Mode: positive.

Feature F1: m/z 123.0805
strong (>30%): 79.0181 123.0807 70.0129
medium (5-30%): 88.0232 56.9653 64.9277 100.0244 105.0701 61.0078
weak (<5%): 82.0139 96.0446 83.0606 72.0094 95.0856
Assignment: Likely formula C8H10O ([M+H]+, ion C8H11O+). Confidence 0.97. Elutes at 205 s.
Assigned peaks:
  m/z 123.0807 precursor
  m/z 105.0701 C8H9+ loss of H2O
  m/z 79.0181 C5H3O+ loss of C3H8

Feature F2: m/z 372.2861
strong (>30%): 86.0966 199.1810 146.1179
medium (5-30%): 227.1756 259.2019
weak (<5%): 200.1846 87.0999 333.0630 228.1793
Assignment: Likely formula C19H37N3O4 ([M+H]+, ion C19H38N3O4+). Confidence 0.99. Elutes at 205 s.
Assigned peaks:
  m/z 259.2019 C13H27N2O3+
  m/z 227.1756 C12H23N2O2+
  m/z 199.1810 C11H23N2O+
  m/z 146.1179 C7H16NO2+
  m/z 86.0966 C5H12N+

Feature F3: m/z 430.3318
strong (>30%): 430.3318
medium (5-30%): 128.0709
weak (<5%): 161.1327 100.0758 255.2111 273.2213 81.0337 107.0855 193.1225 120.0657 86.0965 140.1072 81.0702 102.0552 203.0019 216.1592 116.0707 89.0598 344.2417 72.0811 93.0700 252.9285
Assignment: Composition C27H44NO3+; not identified further. Confidence 1.00. Elutes at 206 s.
Assigned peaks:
  m/z 430.3318 precursor
  m/z 273.2213 C19H29O+
  m/z 255.2111 C19H27+
  m/z 216.1592 C11H22NO3+
  m/z 193.1225 C12H17O2+
  m/z 161.1327 C12H17+
  m/z 140.1072 C8H14NO+
  m/z 128.0709 C6H10NO2+
  m/z 120.0657 C4H10NO3+
  m/z 116.0707 C5H10NO2+
  m/z 107.0855 C8H11+
  m/z 102.0552 C4H8NO2+
  m/z 100.0758 C5H10NO+
  m/z 93.0700 C7H9+
  m/z 86.0965 C5H12N+
  m/z 81.0702 C6H9+
  m/z 81.0337 C5H5O+
  m/z 72.0811 C4H10N+

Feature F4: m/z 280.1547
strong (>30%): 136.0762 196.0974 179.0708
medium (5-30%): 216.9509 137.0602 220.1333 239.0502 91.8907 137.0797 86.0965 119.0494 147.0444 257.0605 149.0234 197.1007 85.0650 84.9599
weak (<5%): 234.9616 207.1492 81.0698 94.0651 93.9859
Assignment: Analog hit: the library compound | CCCCC(=O)NC(Cc1ccc(O)cc1)C(=O)O | [M+H]+ | delta +14.0157 | +CH2. Ion C15H22NO4+, neutral C15H21NO4. Probably one more CH2 (methylated form or homolog); the site is not known. The formula is firmer than the structure. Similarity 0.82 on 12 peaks. Elutes at 207 s.
Assigned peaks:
  m/z 220.1333 C13H18NO2+ loss of C2H4O2
  m/z 196.0974 C10H14NO3+ loss of C5H8O
  m/z 179.0708 C10H11O3+
  m/z 147.0444 C9H7O2+
  m/z 137.0602 C8H9O2+
  m/z 136.0762 C8H10NO+
  m/z 119.0494 C8H7O+
  m/z 86.0965 C5H12N+
  m/z 85.0650 C5H9O+

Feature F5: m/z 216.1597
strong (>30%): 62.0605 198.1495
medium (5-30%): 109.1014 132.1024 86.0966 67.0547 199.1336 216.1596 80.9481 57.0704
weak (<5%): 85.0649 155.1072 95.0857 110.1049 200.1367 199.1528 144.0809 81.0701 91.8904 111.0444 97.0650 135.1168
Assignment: Composition C11H22NO3+; not identified further. Likely class: Organonitrogen compounds. Confidence 1.00. Elutes at 208 s.
Assigned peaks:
  m/z 216.1596 precursor
  m/z 199.1336 C11H19O3+ loss of NH3
  m/z 198.1495 C11H20NO2+ loss of H2O
  m/z 132.1024 C6H14NO2+ loss of C5H8O
  m/z 109.1014 C8H13+
  m/z 86.0966 C5H12N+
  m/z 67.0547 C5H7+
  m/z 62.0605 C2H8NO+
  m/z 57.0704 C4H9+

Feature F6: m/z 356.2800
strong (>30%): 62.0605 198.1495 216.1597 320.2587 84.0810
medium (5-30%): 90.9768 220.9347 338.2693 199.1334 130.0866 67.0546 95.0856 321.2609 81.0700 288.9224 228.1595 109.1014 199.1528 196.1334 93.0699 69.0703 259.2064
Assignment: Likely formula C20H37NO4 ([M+H]+, ion C20H38NO4+). Confidence 0.86. Elutes at 209 s.
Assigned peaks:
  m/z 338.2693 C20H36NO3+ loss of H2O
  m/z 320.2587 C20H34NO2+ loss of 2 H2O
  m/z 259.2064 C18H27O+ loss of C2H11NO3
  m/z 228.1595 C12H22NO3+
  m/z 216.1597 C11H22NO3+
  m/z 199.1334 C11H19O3+
  m/z 198.1495 C11H20NO2+
  m/z 196.1334 C11H18NO2+
  m/z 130.0866 C6H12NO2+
  m/z 109.1014 C8H13+
  m/z 95.0856 C7H11+
  m/z 93.0699 C7H9+
  m/z 84.0810 C5H10N+
  m/z 81.0700 C6H9+
  m/z 69.0703 C5H9+
  m/z 67.0546 C5H7+
  m/z 62.0605 C2H8NO+

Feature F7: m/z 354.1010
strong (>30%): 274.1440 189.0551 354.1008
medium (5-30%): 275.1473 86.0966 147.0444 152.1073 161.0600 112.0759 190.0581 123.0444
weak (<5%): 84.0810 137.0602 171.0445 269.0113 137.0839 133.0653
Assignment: Likely formula C16H19NO6S ([M+H]+, ion C16H20NO6S+). Confidence 0.99. Elutes at 211 s.
Assigned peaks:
  m/z 354.1008 precursor
  m/z 274.1440 C16H20NO3+ loss of SO3
  m/z 189.0551 C11H9O3+
  m/z 161.0600 C10H9O2+
  m/z 152.1073 C9H14NO+
  m/z 147.0444 C9H7O2+
  m/z 123.0444 C7H7O2+
  m/z 112.0759 C6H10NO+
  m/z 86.0966 C5H12N+
  m/z 84.0810 C5H10N+
Candidates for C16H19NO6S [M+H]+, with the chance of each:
  8% O=C(C=CC=Cc1ccc(O)c(OS(=O)(=O)O)c1)N1CCCCC1 (in silico)
  7% O=C(C=CC=Cc1ccc(OS(=O)(=O)O)c(O)c1)N1CCCCC1 (in silico)
  85% not listed

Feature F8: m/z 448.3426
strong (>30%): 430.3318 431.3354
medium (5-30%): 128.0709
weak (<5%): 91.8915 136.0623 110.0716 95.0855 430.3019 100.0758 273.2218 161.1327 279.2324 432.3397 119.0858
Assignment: Composition C27H46NO4+; not identified further. Likely class: Steroids and steroid derivatives. Confidence 1.00. Elutes at 212 s.
Assigned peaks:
  m/z 430.3318 C27H44NO3+ loss of H2O
  m/z 128.0709 C6H10NO2+

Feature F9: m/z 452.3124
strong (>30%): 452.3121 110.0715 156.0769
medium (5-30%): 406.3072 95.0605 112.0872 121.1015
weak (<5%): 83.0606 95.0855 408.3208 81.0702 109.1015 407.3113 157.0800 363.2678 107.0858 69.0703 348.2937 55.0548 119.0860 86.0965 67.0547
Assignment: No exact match. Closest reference: FA 18:2 amide of histidine ([M+H]+ 418.3064), shifted by +34.0055 (+H2O2). Likely C24H41N3O5, observed as [M+H]+. The link is tentative. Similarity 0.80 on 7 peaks. Elutes at 213 s.
Assigned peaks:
  m/z 452.3121 precursor
  m/z 406.3072 C23H40N3O3+ loss of CH2O2
  m/z 156.0769 C6H10N3O2+
  m/z 119.0860 C9H11+
  m/z 112.0872 C5H10N3+
  m/z 110.0715 C5H8N3+
  m/z 95.0855 C7H11+
  m/z 95.0605 C5H7N2+
  m/z 83.0606 C4H7N2+
  m/z 81.0702 C6H9+

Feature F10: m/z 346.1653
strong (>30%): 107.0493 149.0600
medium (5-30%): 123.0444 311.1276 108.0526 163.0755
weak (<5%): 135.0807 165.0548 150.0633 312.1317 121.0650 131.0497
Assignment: Composition C19H24NO5+; not identified further. Likely class: Diarylheptanoids. Confidence 1.00. Elutes at 214 s.
Assigned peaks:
  m/z 311.1276 C19H19O4+ loss of H2O + NH3
  m/z 165.0548 C9H9O3+
  m/z 163.0755 C10H11O2+
  m/z 149.0600 C9H9O2+
  m/z 135.0807 C9H11O+
  m/z 123.0444 C7H7O2+
  m/z 107.0493 C7H7O+

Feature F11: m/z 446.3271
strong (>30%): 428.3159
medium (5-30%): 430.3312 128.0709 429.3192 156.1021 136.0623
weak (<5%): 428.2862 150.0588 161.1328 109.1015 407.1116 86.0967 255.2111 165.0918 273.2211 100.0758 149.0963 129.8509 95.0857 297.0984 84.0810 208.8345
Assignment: Composition C27H44NO4+; not identified further. Likely class: Steroids and steroid derivatives. Confidence 1.00. Elutes at 215 s.
Assigned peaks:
  m/z 428.3159 C27H42NO3+ loss of H2O
  m/z 161.1328 C12H17+
  m/z 156.1021 C8H14NO2+
  m/z 128.0709 C6H10NO2+
  m/z 109.1015 C8H13+

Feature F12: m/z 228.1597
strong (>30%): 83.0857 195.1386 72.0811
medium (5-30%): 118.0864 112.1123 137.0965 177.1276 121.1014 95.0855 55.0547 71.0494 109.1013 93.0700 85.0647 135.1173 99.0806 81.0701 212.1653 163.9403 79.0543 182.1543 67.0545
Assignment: Likely formula C12H21NO3 ([M+H]+, ion C12H22NO3+). Likely class: Carboxylic acids and derivatives. Confidence 0.92. Elutes at 215 s.
Assigned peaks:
  m/z 182.1543 C11H20NO+ loss of CH2O2
  m/z 137.0965 C9H13O+ loss of C3H9NO2
  m/z 135.1173 C10H15+ loss of C2H7NO3
  m/z 121.1014 C9H13+
  m/z 118.0864 C5H12NO2+
  m/z 112.1123 C7H14N+
  m/z 109.1013 C8H13+
  m/z 99.0806 C6H11O+
  m/z 95.0855 C7H11+
  m/z 93.0700 C7H9+
  m/z 85.0647 C5H9O+
  m/z 83.0857 C6H11+
  m/z 81.0701 C6H9+
  m/z 79.0543 C6H7+
  m/z 72.0811 C4H10N+
  m/z 71.0494 C4H7O+
  m/z 67.0545 C5H7+
  m/z 55.0547 C4H7+
Candidates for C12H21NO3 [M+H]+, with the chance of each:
  45% 2-(cyclohexanecarbonylamino)-3-methylbutanoic acid, CC(C)C(NC(=O)C1CCCCC1)C(=O)O
  55% not listed

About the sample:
Organism or sample type: Homo sapiens
MS platform: Q Exactive
Preparation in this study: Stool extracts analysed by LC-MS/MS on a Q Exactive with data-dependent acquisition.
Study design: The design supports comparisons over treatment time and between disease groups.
Clinical group: inflammatory bowel disease
Material: feces
Time: week 2
Dataset: Untargeted Metabolomics Samples UCSD
